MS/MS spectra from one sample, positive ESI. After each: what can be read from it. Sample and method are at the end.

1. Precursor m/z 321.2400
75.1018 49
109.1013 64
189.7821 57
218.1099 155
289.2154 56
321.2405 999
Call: Unassigned. Retention 24.1 min.

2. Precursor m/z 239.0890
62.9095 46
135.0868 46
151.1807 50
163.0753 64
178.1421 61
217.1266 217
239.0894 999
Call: No confident match or formula. Retention 24.2 min.

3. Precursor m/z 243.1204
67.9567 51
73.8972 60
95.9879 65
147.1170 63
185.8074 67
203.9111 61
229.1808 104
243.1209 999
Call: No annotation. Retention 24.3 min.

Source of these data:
Listed for the study as a whole: Synechococcus, environmental samples
Acquired on: Q Exactive HF
Preparation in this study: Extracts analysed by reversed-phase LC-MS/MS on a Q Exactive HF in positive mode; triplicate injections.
Run details: material: marine dissolved organic matter; method: positive mode LC-MS/MS, Q Exactive HF
Study: DOM Interlab-LCMS 2021 - Lab24
